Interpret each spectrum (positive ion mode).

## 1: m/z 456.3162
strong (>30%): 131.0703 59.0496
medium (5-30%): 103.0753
Ion C21H46NO9+, likely [M+NH4]+ of C21H42O9; structure open. Likely class: Organooxygen compounds. (p = 0.99). It comes off at 257 s.
Structure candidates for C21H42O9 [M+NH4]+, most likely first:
- 0.15 CC(O)COC(C)COC(C)COC(C)COC(C)COC(C)COC(C)C(=O)O (in silico)
- 0.05 CC(O)COC(C)COC(C)COC(C)COC(C)COC(C)COCCC(=O)O
- 0.80 something else
Peaks:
- 131.0703: C6H11O3+
- 103.0753: C5H11O2+
- 59.0496: C3H7O+

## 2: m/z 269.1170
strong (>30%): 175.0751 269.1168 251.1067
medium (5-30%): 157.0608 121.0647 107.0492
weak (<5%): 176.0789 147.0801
Ion formula C17H17O3+; adduct and structure open. (p = 1.00). It comes off at 247 s.
Peaks:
- 269.1168: precursor
- 251.1067: C17H15O2+
- 175.0751: C11H11O2+
- 147.0801: C10H11O+
- 121.0647: C8H9O+
- 107.0492: C7H7O+

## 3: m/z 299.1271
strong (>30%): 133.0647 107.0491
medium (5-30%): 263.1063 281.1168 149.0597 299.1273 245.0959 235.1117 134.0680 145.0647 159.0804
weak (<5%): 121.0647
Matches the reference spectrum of Enterolactone. Formula C18H18O4, ion [M+H]+, structure O=C1OCC(Cc2cccc(O)c2)C1Cc1cccc(O)c1. Compound class: Lignans, neolignans and related compounds / Furanoid lignans. It comes off at 256 s.
Peaks:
- 299.1273: precursor
- 281.1168: C18H17O3+
- 263.1063: C18H15O2+
- 245.0959: C18H13O+
- 235.1117: C17H15O+
- 159.0804: C11H11O+
- 149.0597: C9H9O2+
- 145.0647: C10H9O+
- 133.0647: C9H9O+
- 121.0647: C8H9O+
- 107.0491: C7H7O+

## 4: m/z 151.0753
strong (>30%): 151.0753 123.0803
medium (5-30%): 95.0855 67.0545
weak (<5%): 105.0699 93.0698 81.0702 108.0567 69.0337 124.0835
Level 3: related to the [M+H]+ ion of 4-Methylcatechol, Cc1ccc(O)c(O)c1, with +C2H2 (+26.0157 Da). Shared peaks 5, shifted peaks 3. Formula C9H10O2, [M+H]+. Likely change: C2H2 more (two carbons and a double bond). The scaffold is a hypothesis. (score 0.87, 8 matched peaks). It comes off at 256 s.
Peaks:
- 151.0753: precursor
- 123.0803: C8H11O+
- 105.0699: C8H9+
- 95.0855: C7H11+
- 93.0698: C7H9+
- 81.0702: C6H9+
- 69.0337: C4H5O+
- 67.0545: C5H7+

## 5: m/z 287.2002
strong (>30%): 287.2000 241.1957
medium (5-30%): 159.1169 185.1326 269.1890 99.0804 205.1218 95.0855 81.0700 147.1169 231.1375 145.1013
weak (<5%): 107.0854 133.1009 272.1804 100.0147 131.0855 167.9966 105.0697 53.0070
Ion formula C19H27O2+; adduct and structure open. (p = 1.00). It comes off at 247 s.
Peaks:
- 287.2000: precursor
- 269.1890: C19H25O+
- 241.1957: C18H25+
- 231.1375: C15H19O2+
- 205.1218: C13H17O2+
- 185.1326: C14H17+
- 159.1169: C12H15+
- 147.1169: C11H15+
- 145.1013: C11H13+
- 133.1009: C10H13+
- 131.0855: C10H11+
- 107.0854: C8H11+
- 105.0697: C8H9+
- 99.0804: C6H11O+
- 95.0855: C7H11+
- 81.0700: C6H9+

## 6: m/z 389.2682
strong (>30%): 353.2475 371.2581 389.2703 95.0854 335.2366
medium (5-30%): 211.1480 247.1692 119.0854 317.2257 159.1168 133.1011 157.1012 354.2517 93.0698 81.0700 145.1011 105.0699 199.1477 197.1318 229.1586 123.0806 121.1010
Ion formula C24H37O4+; adduct and structure open. Likely class: Steroids and steroid derivatives. (p = 1.00). It comes off at 256 s.
Peaks:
- 389.2703: precursor
- 371.2581: C24H35O3+
- 353.2475: C24H33O2+
- 335.2366: C24H31O+
- 317.2257: C24H29+
- 247.1692: C16H23O2+
- 229.1586: C16H21O+
- 211.1480: C16H19+
- 199.1477: C15H19+
- 197.1318: C15H17+
- 159.1168: C12H15+
- 157.1012: C12H13+
- 145.1011: C11H13+
- 133.1011: C10H13+
- 123.0806: C8H11O+
- 121.1010: C9H13+
- 119.0854: C9H11+
- 105.0699: C8H9+
- 95.0854: C7H11+
- 93.0698: C7H9+
- 81.0700: C6H9+

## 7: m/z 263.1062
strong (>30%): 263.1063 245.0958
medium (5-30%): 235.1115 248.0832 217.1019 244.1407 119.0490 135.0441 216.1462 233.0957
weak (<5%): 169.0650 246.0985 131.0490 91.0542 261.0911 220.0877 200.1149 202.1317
Ion formula C18H15O2+; adduct and structure open. (p = 1.00). It comes off at 256 s.
Peaks:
- 263.1063: precursor
- 248.0832: C17H12O2+•
- 245.0958: C18H13O+
- 235.1115: C17H15O+
- 233.0957: C17H13O+
- 217.1019: C17H13+
- 169.0650: C12H9O+
- 135.0441: C8H7O2+
- 131.0490: C9H7O+
- 119.0490: C8H7O+
- 91.0542: C7H7+

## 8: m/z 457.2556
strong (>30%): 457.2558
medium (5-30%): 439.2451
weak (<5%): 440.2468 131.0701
Ion formula C25H38NaO6+; adduct and structure open. (p = 0.95). It comes off at 251 s.
Peaks:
- 457.2558: precursor
- 439.2451: C25H36NaO5+
- 131.0701: C6H11O3+

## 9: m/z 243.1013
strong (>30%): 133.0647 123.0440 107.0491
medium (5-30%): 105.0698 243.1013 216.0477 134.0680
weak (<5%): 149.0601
Putatively Equol (C15H14O3, [M+H]+): Oc1ccc(C2COc3cc(O)ccc3C2)cc1. (Isoflavonoids). It comes off at 250 s.
Peaks:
- 243.1013: precursor
- 149.0601: C9H9O2+
- 133.0647: C9H9O+
- 123.0440: C7H7O2+
- 107.0491: C7H7O+ hydroxybenzyl
- 105.0698: C8H9+

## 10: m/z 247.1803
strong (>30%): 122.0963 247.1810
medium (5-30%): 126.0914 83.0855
Ion formula C15H23N2O+; adduct and structure open. (p = 0.98). It comes off at 247 s.
Peaks:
- 247.1810: precursor
- 126.0914: C7H12NO+
- 122.0963: C8H12N+
- 83.0855: C6H11+

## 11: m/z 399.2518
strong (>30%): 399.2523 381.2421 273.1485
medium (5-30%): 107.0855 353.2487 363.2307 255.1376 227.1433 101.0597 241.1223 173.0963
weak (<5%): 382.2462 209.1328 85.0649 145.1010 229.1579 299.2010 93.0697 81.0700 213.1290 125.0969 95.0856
Ion formula C25H35O4+; adduct and structure open. Likely class: Prenol lipids. (p = 1.00). It comes off at 251 s.
Peaks:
- 399.2523: precursor
- 381.2421: C25H33O3+
- 363.2307: C25H31O2+
- 353.2487: C24H33O2+
- 299.2010: C20H27O2+
- 273.1485: C17H21O3+
- 255.1376: C17H19O2+
- 241.1223: C16H17O2+
- 229.1579: C16H21O+
- 227.1433: C16H19O+
- 209.1328: C16H17+
- 173.0963: C12H13O+
- 145.1010: C11H13+
- 125.0969: C8H13O+
- 107.0855: C8H11+
- 101.0597: C5H9O2+
- 95.0856: C7H11+
- 93.0697: C7H9+
- 85.0649: C5H9O+
- 81.0700: C6H9+

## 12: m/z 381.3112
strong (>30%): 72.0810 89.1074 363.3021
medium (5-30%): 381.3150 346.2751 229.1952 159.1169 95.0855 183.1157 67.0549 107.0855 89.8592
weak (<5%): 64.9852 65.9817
Ion C22H41N2O3+, likely [M+H]+ of C22H40N2O3; structure open. (p = 0.79). It comes off at 250 s.
Structure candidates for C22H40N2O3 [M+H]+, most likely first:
- 0.11 CCCCCC(O)C=CC1CCC(=O)C1CCCCC(=O)NCCCCN (in silico)
- 0.89 something else
Peaks:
- 381.3150: precursor
- 363.3021: C22H39N2O2+
- 346.2751: C22H36NO2+
- 159.1169: C12H15+
- 107.0855: C8H11+
- 95.0855: C7H11+
- 89.1074: C4H13N2+
- 72.0810: C4H10N+
- 67.0549: C5H7+

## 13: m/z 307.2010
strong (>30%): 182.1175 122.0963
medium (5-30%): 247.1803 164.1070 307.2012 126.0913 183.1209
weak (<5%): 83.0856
Best ion formula, uncertain: C17H27N2O3+. (p = 0.51). It comes off at 246 s.
Peaks:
- 307.2012: precursor
- 247.1803: C15H23N2O+
- 182.1175: C10H16NO2+
- 164.1070: C10H14NO+
- 126.0913: C7H12NO+
- 122.0963: C8H12N+
- 83.0856: C6H11+

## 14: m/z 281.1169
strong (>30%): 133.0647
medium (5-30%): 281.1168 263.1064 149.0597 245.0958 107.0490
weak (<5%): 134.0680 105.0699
Ion formula C18H17O3+; adduct and structure open. Likely class: Furanoid lignans. (p = 0.98). It comes off at 253 s.
Structure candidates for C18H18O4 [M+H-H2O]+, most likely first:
- 0.30 Enterolactone, O=C1OCC(Cc2cccc(O)c2)C1Cc1cccc(O)c1
- 0.70 something else
Peaks:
- 281.1168: precursor
- 263.1064: C18H15O2+
- 245.0958: C18H13O+
- 149.0597: C9H9O2+
- 133.0647: C9H9O+
- 107.0490: C7H7O+
- 105.0699: C8H9+

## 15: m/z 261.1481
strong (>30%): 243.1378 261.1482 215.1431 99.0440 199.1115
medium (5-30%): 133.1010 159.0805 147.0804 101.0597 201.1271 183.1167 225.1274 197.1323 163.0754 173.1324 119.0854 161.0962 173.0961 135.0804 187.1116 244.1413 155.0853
Ion C16H21O3+, likely [M+H]+ of C16H20O3; structure open. (p = 0.81). It comes off at 257 s.
Structure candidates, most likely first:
- 0.07 CC(O)C=CC1C=CC(=O)C1=CCCCCCC(=O)O as [M+H-H2O]+
- 0.05 CC=CCC1C=CC(=O)C1=CCC1CCCC(=O)O1 as [M+H]+
- 0.88 something else
Peaks:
- 261.1482: precursor
- 243.1378: C16H19O2+
- 225.1274: C16H17O+
- 215.1431: C15H19O+
- 201.1271: C14H17O+
- 199.1115: C14H15O+
- 197.1323: C15H17+
- 187.1116: C13H15O+
- 183.1167: C14H15+
- 173.1324: C13H17+
- 173.0961: C12H13O+
- 163.0754: C10H11O2+
- 161.0962: C11H13O+
- 159.0805: C11H11O+
- 155.0853: C12H11+
- 147.0804: C10H11O+
- 135.0804: C9H11O+
- 133.1010: C10H13+
- 119.0854: C9H11+
- 101.0597: C5H9O2+
- 99.0440: C5H7O2+

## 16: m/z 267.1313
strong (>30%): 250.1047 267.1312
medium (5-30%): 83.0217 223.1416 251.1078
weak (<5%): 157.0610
Ion C11H20N2NaO4+, likely [M+Na]+ of C11H20N2O4; structure open. (p = 0.98). It comes off at 253 s.
Structure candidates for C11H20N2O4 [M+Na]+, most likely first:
- 0.25 2-(carbamoylcarbamoyl)-2-ethyl-3-methylhexanoic acid, CCCC(C)C(CC)(C(=O)O)C(=O)NC(N)=O
- 0.75 something else
Peaks:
- 267.1312: precursor
- 250.1047: C11H17NNaO4+
- 223.1416: C10H20N2NaO2+
- 157.0610: C6H9N2O3+

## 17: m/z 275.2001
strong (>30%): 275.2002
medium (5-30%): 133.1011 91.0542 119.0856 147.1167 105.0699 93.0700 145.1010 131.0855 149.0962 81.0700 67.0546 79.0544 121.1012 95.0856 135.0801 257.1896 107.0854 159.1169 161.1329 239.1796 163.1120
Ion formula C18H27O2+; adduct and structure open. Likely class: Fatty Acyls. May be an in-source fragment. (p = 1.00). It comes off at 257 s.
Peaks:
- 275.2002: precursor
- 257.1896: C18H25O+
- 239.1796: C18H23+
- 163.1120: C11H15O+
- 161.1329: C12H17+
- 159.1169: C12H15+
- 149.0962: C10H13O+
- 147.1167: C11H15+
- 145.1010: C11H13+
- 135.0801: C9H11O+
- 133.1011: C10H13+
- 131.0855: C10H11+
- 121.1012: C9H13+
- 119.0856: C9H11+
- 107.0854: C8H11+
- 105.0699: C8H9+
- 95.0856: C7H11+
- 93.0700: C7H9+
- 91.0542: C7H7+
- 81.0700: C6H9+
- 79.0544: C6H7+
- 67.0546: C5H7+

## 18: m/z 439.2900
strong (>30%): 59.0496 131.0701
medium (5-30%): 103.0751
Ion C21H43O9+, likely [M+H]+ of C21H42O9; structure open. Likely class: Organooxygen compounds. (p = 0.98). It comes off at 255 s.
Structure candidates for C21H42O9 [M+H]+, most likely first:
- 0.17 CC(O)COC(C)COC(C)COC(C)COC(C)COC(C)COC(C)C(=O)O (in silico)
- 0.08 CC(O)COC(C)COC(C)COC(C)COC(C)COC(C)COCCC(=O)O
- 0.75 something else
Peaks:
- 131.0701: C6H11O3+
- 103.0751: C5H11O2+
- 59.0496: C3H7O+

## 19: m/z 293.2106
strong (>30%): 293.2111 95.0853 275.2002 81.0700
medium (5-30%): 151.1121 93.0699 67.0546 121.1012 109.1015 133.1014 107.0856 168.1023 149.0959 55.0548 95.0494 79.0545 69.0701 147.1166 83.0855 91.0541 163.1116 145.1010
Ion formula C18H29O3+; adduct and structure open. Likely class: Fatty Acyls. (p = 1.00). It comes off at 252 s.
Peaks:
- 293.2111: precursor
- 275.2002: C18H27O2+
- 163.1116: C11H15O+
- 151.1121: C10H15O+
- 149.0959: C10H13O+
- 147.1166: C11H15+
- 145.1010: C11H13+
- 133.1014: C10H13+
- 121.1012: C9H13+
- 109.1015: C8H13+
- 107.0856: C8H11+
- 95.0853: C7H11+
- 95.0494: C6H7O+
- 93.0699: C7H9+
- 91.0541: C7H7+
- 83.0855: C6H11+
- 81.0700: C6H9+
- 79.0545: C6H7+
- 69.0701: C5H9+
- 67.0546: C5H7+
- 55.0548: C4H7+

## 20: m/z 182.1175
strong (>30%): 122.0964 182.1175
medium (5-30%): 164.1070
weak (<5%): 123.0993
Ion formula C10H16NO2+; adduct and structure open. (p = 1.00). It comes off at 246 s.
Peaks:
- 182.1175: precursor
- 164.1070: C10H14NO+
- 122.0964: C8H12N+

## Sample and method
Sample origin: Rattus norvegicus
Mass spectrometer: Q Exactive
Preparation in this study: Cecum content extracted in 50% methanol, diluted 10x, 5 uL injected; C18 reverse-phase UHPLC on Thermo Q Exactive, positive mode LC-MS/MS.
Material: cecum
Method: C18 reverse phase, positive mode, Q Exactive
Extract: 50% MeOH
Setting: site NY
Data set: CMI - SEED - Cecum Metabolomics
MassIVE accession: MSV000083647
